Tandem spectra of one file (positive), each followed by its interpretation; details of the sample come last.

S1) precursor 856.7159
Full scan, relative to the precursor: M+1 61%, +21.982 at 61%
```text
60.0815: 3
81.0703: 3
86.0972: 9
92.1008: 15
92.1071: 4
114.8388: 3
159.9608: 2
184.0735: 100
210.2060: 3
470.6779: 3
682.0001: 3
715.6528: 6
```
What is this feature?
Level 3: PC O-42:2 | C50H98NO7P | [M+H]+. Eluted at 3.2 min. Collision energy 30.
Annotated peaks: m/z 86.0972 C5H12N+; m/z 184.0735 C5H15NO4P+

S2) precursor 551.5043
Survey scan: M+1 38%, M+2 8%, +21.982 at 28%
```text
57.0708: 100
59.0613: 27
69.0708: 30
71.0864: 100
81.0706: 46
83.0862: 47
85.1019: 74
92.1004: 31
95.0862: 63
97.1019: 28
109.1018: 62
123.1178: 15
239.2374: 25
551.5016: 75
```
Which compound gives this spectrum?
Not annotated. Eluted at 3.3 min. Collision energy 30.

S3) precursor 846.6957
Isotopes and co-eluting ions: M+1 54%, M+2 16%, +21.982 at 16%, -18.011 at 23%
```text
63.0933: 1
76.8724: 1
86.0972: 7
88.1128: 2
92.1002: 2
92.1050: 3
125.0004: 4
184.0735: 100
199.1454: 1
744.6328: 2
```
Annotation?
Lipid: PC 40:0 (C48H96NO8P, [M+H]+). Eluted at 3.3 min. Collision energy 30.
Annotated peaks: m/z 86.0972 C5H12N+; m/z 184.0735 C5H15NO4P+

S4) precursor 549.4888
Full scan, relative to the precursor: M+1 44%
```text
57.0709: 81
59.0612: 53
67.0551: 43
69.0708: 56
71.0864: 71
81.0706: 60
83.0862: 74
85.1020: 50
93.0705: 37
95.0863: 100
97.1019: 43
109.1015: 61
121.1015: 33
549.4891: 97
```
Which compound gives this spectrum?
C35H65O4+; most likely C35H66O5 as [M+H-H2O]+. No structure assigned. Likely class: Glycerolipids. Confidence 0.95. Eluted at 3.3 min. Collision energy 30.
Annotated peaks: m/z 57.0709 C4H9+; m/z 67.0551 C5H7+; m/z 69.0708 C5H9+; m/z 71.0864 C5H11+; m/z 81.0706 C6H9+; m/z 83.0862 C6H11+; m/z 85.1020 C6H13+; m/z 93.0705 C7H9+; m/z 95.0863 C7H11+; m/z 97.1019 C7H13+; m/z 109.1015 C8H13+; m/z 121.1015 C9H13+; m/z 549.4891 C35H65O4+ precursor

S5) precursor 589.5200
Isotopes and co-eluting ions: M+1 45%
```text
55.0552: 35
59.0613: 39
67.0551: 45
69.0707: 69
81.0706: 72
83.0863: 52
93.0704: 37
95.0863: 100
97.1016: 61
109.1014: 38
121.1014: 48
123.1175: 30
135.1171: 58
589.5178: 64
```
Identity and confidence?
Level 4: C38H69O4+. Eluted at 3.3 min. Collision energy 30.
Annotated peaks: m/z 55.0552 C4H7+; m/z 67.0551 C5H7+; m/z 69.0707 C5H9+; m/z 81.0706 C6H9+; m/z 83.0863 C6H11+; m/z 93.0704 C7H9+; m/z 95.0863 C7H11+; m/z 97.1016 C7H13+; m/z 109.1014 C8H13+; m/z 121.1014 C9H13+; m/z 123.1175 C9H15+; m/z 135.1171 C10H15+; m/z 589.5178 C38H69O4+ precursor

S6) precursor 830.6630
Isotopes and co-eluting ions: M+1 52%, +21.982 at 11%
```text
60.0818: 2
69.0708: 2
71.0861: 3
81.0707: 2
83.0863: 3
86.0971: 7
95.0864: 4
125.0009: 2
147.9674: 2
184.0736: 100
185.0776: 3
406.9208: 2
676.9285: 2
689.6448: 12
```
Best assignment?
Ion formula C47H93NO8P+; adduct and structure open. Likely class: Glycerophospholipids. Confidence 0.97. Eluted at 3.3 min. Collision energy 30.
Annotated peaks: m/z 86.0971 C5H12N+; m/z 184.0736 C5H15NO4P+

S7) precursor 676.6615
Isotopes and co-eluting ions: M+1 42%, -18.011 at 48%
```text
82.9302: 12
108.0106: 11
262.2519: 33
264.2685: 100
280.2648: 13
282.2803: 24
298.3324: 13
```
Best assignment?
ceramide; Cer 18:1;O2/26:1; C44H85NO3; [M+H]+. Eluted at 3.3 min. Collision energy 30.
Annotated peaks: m/z 280.2648 C18H34NO+; m/z 282.2803 C18H36NO+

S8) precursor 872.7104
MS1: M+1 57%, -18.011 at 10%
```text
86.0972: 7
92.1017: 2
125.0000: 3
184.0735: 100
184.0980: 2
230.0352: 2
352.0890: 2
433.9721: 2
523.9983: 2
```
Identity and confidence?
Fragments are those of a phosphatidylcholine. Mass fits PC 42:1, C50H98NO8P, as [M+H]+. Eluted at 3.3 min. Collision energy 30.
Annotated peaks: m/z 86.0972 C5H12N+; m/z 184.0735 C5H15NO4P+

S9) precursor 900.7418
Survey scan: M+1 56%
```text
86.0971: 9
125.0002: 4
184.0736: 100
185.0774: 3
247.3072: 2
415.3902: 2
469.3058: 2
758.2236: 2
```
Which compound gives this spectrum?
Fragments are those of a phosphatidylcholine. Mass fits PC 44:1, C52H102NO8P, as [M+H]+. Eluted at 3.3 min. Collision energy 30.
Annotated peaks: m/z 86.0971 C5H12N+; m/z 125.0002 C2H6O4P+; m/z 184.0736 C5H15NO4P+

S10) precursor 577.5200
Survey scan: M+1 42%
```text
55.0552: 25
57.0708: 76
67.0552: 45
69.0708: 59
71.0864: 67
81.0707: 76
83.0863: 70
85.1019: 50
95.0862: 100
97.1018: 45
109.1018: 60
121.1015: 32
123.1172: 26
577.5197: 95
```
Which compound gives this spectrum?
Ion formula C37H69O4+; adduct and structure open. Confidence 1.00. Eluted at 3.4 min. Collision energy 30.
Annotated peaks: m/z 55.0552 C4H7+; m/z 57.0708 C4H9+; m/z 67.0552 C5H7+; m/z 69.0708 C5H9+; m/z 71.0864 C5H11+; m/z 81.0707 C6H9+; m/z 83.0863 C6H11+; m/z 85.1019 C6H13+; m/z 95.0862 C7H11+; m/z 97.1018 C7H13+; m/z 109.1018 C8H13+; m/z 121.1015 C9H13+; m/z 123.1172 C9H15+; m/z 577.5197 C37H69O4+ precursor

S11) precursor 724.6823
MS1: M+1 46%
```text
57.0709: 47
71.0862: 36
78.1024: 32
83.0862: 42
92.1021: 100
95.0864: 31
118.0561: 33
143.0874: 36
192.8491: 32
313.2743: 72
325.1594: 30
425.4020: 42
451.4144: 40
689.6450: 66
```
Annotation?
Fragments are those of a diacylglycerol. Mass fits DG 42:1, C45H86O5, as [M+NH4]+. Eluted at 3.4 min. Collision energy 30.
Annotated peaks: m/z 57.0709 C4H9+; m/z 71.0862 C5H11+; m/z 83.0862 C6H11+; m/z 95.0864 C7H11+; m/z 313.2743 C19H37O3+; m/z 425.4020 C27H53O3+

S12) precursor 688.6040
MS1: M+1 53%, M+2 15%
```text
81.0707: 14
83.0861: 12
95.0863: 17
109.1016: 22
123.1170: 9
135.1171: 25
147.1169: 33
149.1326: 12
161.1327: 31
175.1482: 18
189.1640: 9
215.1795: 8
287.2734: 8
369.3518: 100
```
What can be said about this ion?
CE 20:5, C47H74O2, [M+NH4]+; cholesteryl ester by its class-specific fragments. Eluted at 3.5 min. Collision energy 30.
Annotated peaks: m/z 81.0707 C6H9+; m/z 83.0861 C6H11+; m/z 95.0863 C7H11+; m/z 109.1016 C8H13+; m/z 123.1170 C9H15+; m/z 135.1171 C10H15+; m/z 147.1169 C11H15+; m/z 149.1326 C11H17+; m/z 161.1327 C12H17+; m/z 175.1482 C13H19+; m/z 189.1640 C14H21+

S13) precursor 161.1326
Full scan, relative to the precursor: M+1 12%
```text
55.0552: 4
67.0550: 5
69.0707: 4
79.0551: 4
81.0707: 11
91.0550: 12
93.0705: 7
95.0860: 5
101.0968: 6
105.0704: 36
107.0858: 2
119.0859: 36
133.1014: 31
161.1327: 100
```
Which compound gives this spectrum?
Ion formula C12H17+; adduct and structure open. Possibly formed in the source. Confidence 0.99. Eluted at 3.5 min. Collision energy 30.
Annotated peaks: m/z 55.0552 C4H7+; m/z 67.0550 C5H7+ loss of C7H10; m/z 69.0707 C5H9+ loss of C7H8; m/z 79.0551 C6H7+ loss of C6H10; m/z 81.0707 C6H9+ loss of C6H8; m/z 91.0550 C7H7+ loss of C5H10; m/z 93.0705 C7H9+ loss of C5H8; m/z 95.0860 C7H11+ loss of C5H6; m/z 105.0704 C8H9+ loss of C4H8; m/z 107.0858 C8H11+ loss of C4H6; m/z 119.0859 C9H11+ loss of C3H6; m/z 133.1014 C10H13+ loss of C2H4; m/z 161.1327 C12H17+ precursor

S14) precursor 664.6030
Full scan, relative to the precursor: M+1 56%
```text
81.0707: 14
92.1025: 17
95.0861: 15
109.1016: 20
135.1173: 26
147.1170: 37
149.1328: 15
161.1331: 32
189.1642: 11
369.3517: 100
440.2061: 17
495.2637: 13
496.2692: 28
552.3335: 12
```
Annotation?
Lipid: CE 18:3 (C45H74O2, [M+NH4]+). Eluted at 3.6 min. Collision energy 30.
Annotated peaks: m/z 81.0707 C6H9+; m/z 95.0861 C7H11+; m/z 109.1016 C8H13+; m/z 135.1173 C10H15+; m/z 147.1170 C11H15+; m/z 149.1328 C11H17+; m/z 161.1331 C12H17+; m/z 189.1642 C14H21+

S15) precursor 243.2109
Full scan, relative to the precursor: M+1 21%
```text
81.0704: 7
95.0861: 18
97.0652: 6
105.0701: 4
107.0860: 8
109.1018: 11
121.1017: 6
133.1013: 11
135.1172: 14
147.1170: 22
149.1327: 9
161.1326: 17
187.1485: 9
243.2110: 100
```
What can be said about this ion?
Ion formula C18H27+; adduct and structure open. Confidence 1.00. Eluted at 3.6 min. Collision energy 30.
Annotated peaks: m/z 81.0704 C6H9+; m/z 95.0861 C7H11+; m/z 105.0701 C8H9+; m/z 107.0860 C8H11+; m/z 109.1018 C8H13+; m/z 121.1017 C9H13+; m/z 133.1013 C10H13+; m/z 135.1172 C10H15+; m/z 147.1170 C11H15+ loss of C7H12; m/z 149.1327 C11H17+ loss of C7H10; m/z 161.1326 C12H17+ loss of C6H10; m/z 187.1485 C14H19+ loss of C4H8; m/z 243.2110 C18H27+ precursor

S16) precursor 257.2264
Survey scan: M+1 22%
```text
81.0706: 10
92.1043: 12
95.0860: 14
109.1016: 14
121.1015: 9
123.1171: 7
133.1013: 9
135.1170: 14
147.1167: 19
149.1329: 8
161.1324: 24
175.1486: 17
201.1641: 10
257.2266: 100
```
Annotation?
Ion formula C19H29+; adduct and structure open. Confidence 1.00. Eluted at 3.6 min. Collision energy 30.
Possible structures (probability): 17% Androstane-3,17-diol, CC12CCC3C(CCC4CC(O)CCC43C)C1CCC2O as [M+H-2H2O]+; 9% CC12CCCC1C1CC=C3CC(O)CCC3(C)C1CC2 as [M+H-H2O]+; 9% CC12CCCC=C1CCC1C2CCC2(C)C(O)CCC12 as [M+H-H2O]+; 65% none of these
Annotated peaks: m/z 81.0706 C6H9+; m/z 95.0860 C7H11+; m/z 109.1016 C8H13+; m/z 121.1015 C9H13+; m/z 123.1171 C9H15+; m/z 133.1013 C10H13+; m/z 135.1170 C10H15+; m/z 147.1167 C11H15+; m/z 149.1329 C11H17+; m/z 161.1324 C12H17+ loss of C7H12; m/z 175.1486 C13H19+ loss of C6H10; m/z 201.1641 C15H21+ loss of C4H8; m/z 257.2266 C19H29+ precursor

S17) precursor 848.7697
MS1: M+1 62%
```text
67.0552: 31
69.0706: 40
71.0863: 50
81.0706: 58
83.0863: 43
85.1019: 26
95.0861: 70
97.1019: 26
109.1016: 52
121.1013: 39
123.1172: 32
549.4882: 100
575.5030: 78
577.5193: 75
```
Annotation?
Lipid: TG 50:2 (C53H98O6, [M+NH4]+). Eluted at 3.6 min. Collision energy 30.
Annotated peaks: m/z 67.0552 C5H7+; m/z 69.0706 C5H9+; m/z 71.0863 C5H11+; m/z 81.0706 C6H9+; m/z 83.0863 C6H11+; m/z 85.1019 C6H13+; m/z 95.0861 C7H11+; m/z 97.1019 C7H13+; m/z 109.1016 C8H13+; m/z 121.1013 C9H13+; m/z 123.1172 C9H15+

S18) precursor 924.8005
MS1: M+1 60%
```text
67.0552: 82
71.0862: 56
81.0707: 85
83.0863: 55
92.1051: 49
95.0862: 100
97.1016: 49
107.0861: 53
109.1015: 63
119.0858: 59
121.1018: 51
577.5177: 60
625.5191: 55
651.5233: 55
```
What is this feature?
Ion formula C57H107NNaO6+; adduct and structure open. This ion alone may not settle the call. Confidence 0.96. Eluted at 3.6 min. Collision energy 30.
Annotated peaks: m/z 67.0552 C5H7+; m/z 71.0862 C5H11+; m/z 81.0707 C6H9+; m/z 83.0863 C6H11+; m/z 95.0862 C7H11+; m/z 97.1016 C7H13+; m/z 107.0861 C8H11+; m/z 109.1015 C8H13+; m/z 119.0858 C9H11+; m/z 121.1018 C9H13+; m/z 577.5177 C35H70NaO4+; m/z 625.5191 C39H70NaO4+

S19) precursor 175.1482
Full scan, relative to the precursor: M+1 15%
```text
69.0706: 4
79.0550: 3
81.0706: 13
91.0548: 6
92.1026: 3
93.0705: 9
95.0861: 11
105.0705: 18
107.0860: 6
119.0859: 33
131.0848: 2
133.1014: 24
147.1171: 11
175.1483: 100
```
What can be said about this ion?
Ion formula C13H19+; adduct and structure open. Confidence 1.00. Co-elutes with S16, which gives this ion as a fragment: possibly formed in the source. Eluted at 3.6 min. Collision energy 30.
Annotated peaks: m/z 69.0706 C5H9+; m/z 79.0550 C6H7+ loss of C7H12; m/z 81.0706 C6H9+ loss of C7H10; m/z 91.0548 C7H7+ loss of C6H12; m/z 93.0705 C7H9+ loss of C6H10; m/z 95.0861 C7H11+ loss of C6H8; m/z 105.0705 C8H9+ loss of C5H10; m/z 107.0860 C8H11+ loss of C5H8; m/z 119.0859 C9H11+ loss of C4H8; m/z 133.1014 C10H13+ loss of C3H6; m/z 147.1171 C11H15+ loss of C2H4; m/z 175.1483 C13H19+ precursor

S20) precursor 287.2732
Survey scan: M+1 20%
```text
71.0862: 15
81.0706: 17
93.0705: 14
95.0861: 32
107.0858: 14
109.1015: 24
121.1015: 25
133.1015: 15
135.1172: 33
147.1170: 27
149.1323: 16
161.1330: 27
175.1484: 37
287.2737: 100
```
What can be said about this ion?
Ion formula C21H35+; adduct and structure open. Confidence 0.99. Eluted at 3.6 min. Collision energy 30.
Annotated peaks: m/z 71.0862 C5H11+; m/z 81.0706 C6H9+; m/z 93.0705 C7H9+; m/z 95.0861 C7H11+; m/z 107.0858 C8H11+; m/z 109.1015 C8H13+; m/z 121.1015 C9H13+; m/z 133.1015 C10H13+; m/z 135.1172 C10H15+; m/z 147.1170 C11H15+; m/z 161.1330 C12H17+; m/z 175.1484 C13H19+; m/z 287.2737 C21H35+ precursor

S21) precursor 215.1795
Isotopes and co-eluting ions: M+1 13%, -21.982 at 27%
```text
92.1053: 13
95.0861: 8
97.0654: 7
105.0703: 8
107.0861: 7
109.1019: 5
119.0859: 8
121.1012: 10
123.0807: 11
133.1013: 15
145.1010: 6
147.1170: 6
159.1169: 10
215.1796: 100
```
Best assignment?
Ion formula C16H23+; adduct and structure open. Confidence 0.99. Eluted at 3.6 min. Collision energy 30.
Annotated peaks: m/z 95.0861 C7H11+; m/z 105.0703 C8H9+; m/z 107.0861 C8H11+; m/z 109.1019 C8H13+; m/z 119.0859 C9H11+ loss of C7H12; m/z 121.1012 C9H13+ loss of C7H10; m/z 133.1013 C10H13+ loss of C6H10; m/z 147.1170 C11H15+ loss of C5H8; m/z 159.1169 C12H15+ loss of C4H8; m/z 215.1796 C16H23+ precursor

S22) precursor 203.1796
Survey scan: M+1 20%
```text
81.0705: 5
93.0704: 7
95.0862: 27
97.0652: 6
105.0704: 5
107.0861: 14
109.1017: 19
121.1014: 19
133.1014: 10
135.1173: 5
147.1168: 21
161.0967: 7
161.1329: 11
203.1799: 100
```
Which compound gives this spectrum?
Ion formula C15H23+; adduct and structure open. Confidence 1.00. Eluted at 3.6 min. Collision energy 30.
Annotated peaks: m/z 81.0705 C6H9+; m/z 93.0704 C7H9+; m/z 95.0862 C7H11+; m/z 105.0704 C8H9+ loss of C7H14; m/z 107.0861 C8H11+ loss of C7H12; m/z 109.1017 C8H13+ loss of C7H10; m/z 121.1014 C9H13+ loss of C6H10; m/z 133.1014 C10H13+ loss of C5H10; m/z 135.1173 C10H15+ loss of C5H8; m/z 147.1168 C11H15+ loss of C4H8; m/z 161.1329 C12H17+ loss of C3H6; m/z 203.1799 C15H23+ precursor

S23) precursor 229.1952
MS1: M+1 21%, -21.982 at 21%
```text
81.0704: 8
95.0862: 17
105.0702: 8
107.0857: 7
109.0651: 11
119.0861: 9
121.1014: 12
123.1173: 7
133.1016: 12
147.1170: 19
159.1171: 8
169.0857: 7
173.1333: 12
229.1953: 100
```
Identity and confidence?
Ion formula C17H25+; adduct and structure open. Confidence 0.99. Eluted at 3.6 min. Collision energy 30.
Annotated peaks: m/z 81.0704 C6H9+; m/z 95.0862 C7H11+; m/z 105.0702 C8H9+; m/z 107.0857 C8H11+; m/z 119.0861 C9H11+; m/z 121.1014 C9H13+; m/z 123.1173 C9H15+; m/z 133.1016 C10H13+ loss of C7H12; m/z 147.1170 C11H15+ loss of C6H10; m/z 159.1171 C12H15+ loss of C5H10; m/z 173.1333 C13H17+ loss of C4H8; m/z 229.1953 C17H25+ precursor

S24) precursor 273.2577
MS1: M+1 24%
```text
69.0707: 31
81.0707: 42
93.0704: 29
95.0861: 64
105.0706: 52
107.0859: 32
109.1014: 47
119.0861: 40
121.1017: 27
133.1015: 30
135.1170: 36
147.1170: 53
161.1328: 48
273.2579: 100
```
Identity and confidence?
Ion formula C20H33+; adduct and structure open. Confidence 1.00. Eluted at 3.6 min. Collision energy 30.
Annotated peaks: m/z 69.0707 C5H9+; m/z 81.0707 C6H9+; m/z 93.0704 C7H9+; m/z 95.0861 C7H11+; m/z 105.0706 C8H9+; m/z 107.0859 C8H11+; m/z 109.1014 C8H13+; m/z 119.0861 C9H11+; m/z 121.1017 C9H13+; m/z 133.1015 C10H13+; m/z 135.1170 C10H15+; m/z 147.1170 C11H15+; m/z 161.1328 C12H17+; m/z 273.2579 C20H33+ precursor

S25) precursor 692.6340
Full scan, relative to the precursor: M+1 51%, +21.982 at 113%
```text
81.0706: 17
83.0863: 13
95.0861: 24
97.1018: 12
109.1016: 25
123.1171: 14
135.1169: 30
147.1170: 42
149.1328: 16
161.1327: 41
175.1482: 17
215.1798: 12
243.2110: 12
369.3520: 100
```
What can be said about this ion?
Fragments are those of a cholesteryl ester. Mass fits CE 20:3, C47H78O2, as [M+NH4]+. The chain is known only by its carbons and double bonds. Eluted at 3.6 min. Collision energy 30.
Annotated peaks: m/z 81.0706 C6H9+; m/z 83.0863 C6H11+; m/z 95.0861 C7H11+; m/z 97.1018 C7H13+; m/z 109.1016 C8H13+; m/z 123.1171 C9H15+; m/z 135.1169 C10H15+; m/z 147.1170 C11H15+; m/z 149.1328 C11H17+; m/z 161.1327 C12H17+; m/z 175.1482 C13H19+; m/z 215.1798 C16H23+

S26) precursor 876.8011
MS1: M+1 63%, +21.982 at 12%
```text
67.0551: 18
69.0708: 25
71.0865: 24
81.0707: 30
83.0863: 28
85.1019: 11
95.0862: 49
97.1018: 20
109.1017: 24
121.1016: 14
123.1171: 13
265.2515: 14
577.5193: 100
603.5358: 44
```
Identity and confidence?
Level 3: TG 52:2 | C55H102O6 | [M+NH4]+. Eluted at 3.6 min. Collision energy 30.
Annotated peaks: m/z 67.0551 C5H7+; m/z 69.0708 C5H9+; m/z 71.0865 C5H11+; m/z 81.0707 C6H9+; m/z 83.0863 C6H11+; m/z 85.1019 C6H13+; m/z 95.0862 C7H11+; m/z 97.1018 C7H13+; m/z 109.1017 C8H13+; m/z 121.1016 C9H13+; m/z 123.1171 C9H15+; m/z 603.5358 C39H71O4+

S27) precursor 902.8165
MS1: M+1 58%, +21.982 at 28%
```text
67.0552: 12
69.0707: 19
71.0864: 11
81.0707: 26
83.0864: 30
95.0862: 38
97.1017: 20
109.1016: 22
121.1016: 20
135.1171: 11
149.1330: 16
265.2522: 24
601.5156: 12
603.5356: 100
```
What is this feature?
Lipid: TG 54:3 (C57H104O6, [M+NH4]+). Eluted at 3.6 min. Collision energy 30.
Annotated peaks: m/z 67.0552 C5H7+; m/z 69.0707 C5H9+; m/z 71.0864 C5H11+; m/z 81.0707 C6H9+; m/z 83.0864 C6H11+; m/z 95.0862 C7H11+; m/z 97.1017 C7H13+; m/z 109.1016 C8H13+; m/z 121.1016 C9H13+; m/z 135.1171 C10H15+; m/z 149.1330 C11H17+; m/z 603.5356 C39H71O4+

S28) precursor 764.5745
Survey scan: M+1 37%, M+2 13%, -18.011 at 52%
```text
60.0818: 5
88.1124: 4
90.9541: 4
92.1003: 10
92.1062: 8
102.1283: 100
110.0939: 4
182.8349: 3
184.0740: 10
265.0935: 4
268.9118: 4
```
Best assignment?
Unknown. Eluted at 3.6 min. Collision energy 30.

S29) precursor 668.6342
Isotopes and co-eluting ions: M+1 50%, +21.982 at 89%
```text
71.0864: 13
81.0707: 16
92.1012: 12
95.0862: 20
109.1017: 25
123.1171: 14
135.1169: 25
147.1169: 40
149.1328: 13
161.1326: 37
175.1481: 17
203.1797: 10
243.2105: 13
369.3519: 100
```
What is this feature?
Level 3: CE 18:1 | C45H78O2 | [M+NH4]+. Eluted at 3.6 min. Collision energy 30.
Annotated peaks: m/z 71.0864 C5H11+; m/z 81.0707 C6H9+; m/z 95.0862 C7H11+; m/z 109.1017 C8H13+; m/z 123.1171 C9H15+; m/z 135.1169 C10H15+; m/z 147.1169 C11H15+; m/z 149.1328 C11H17+; m/z 161.1326 C12H17+; m/z 175.1481 C13H19+; m/z 203.1797 C15H23+

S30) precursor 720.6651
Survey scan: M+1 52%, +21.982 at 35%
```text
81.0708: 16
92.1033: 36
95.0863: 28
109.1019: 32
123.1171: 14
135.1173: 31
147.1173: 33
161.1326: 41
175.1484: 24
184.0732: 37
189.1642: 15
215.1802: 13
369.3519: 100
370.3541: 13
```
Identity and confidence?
cholesteryl ester; CE 22:3; C49H82O2; [M+NH4]+. Double-bond position and branching are not determined. Eluted at 3.7 min. Collision energy 30.
Annotated peaks: m/z 81.0708 C6H9+; m/z 95.0863 C7H11+; m/z 109.1019 C8H13+; m/z 123.1171 C9H15+; m/z 135.1173 C10H15+; m/z 147.1173 C11H15+; m/z 161.1326 C12H17+; m/z 175.1484 C13H19+; m/z 189.1642 C14H21+; m/z 215.1802 C16H23+

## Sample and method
Species: Homo sapiens
MS platform: Thermo Q Exactive Orbitrap
Method: positive ion mode, C18 reversed phase
Material: melanoma cells
Extract: methanol
Strain: A375
Sample: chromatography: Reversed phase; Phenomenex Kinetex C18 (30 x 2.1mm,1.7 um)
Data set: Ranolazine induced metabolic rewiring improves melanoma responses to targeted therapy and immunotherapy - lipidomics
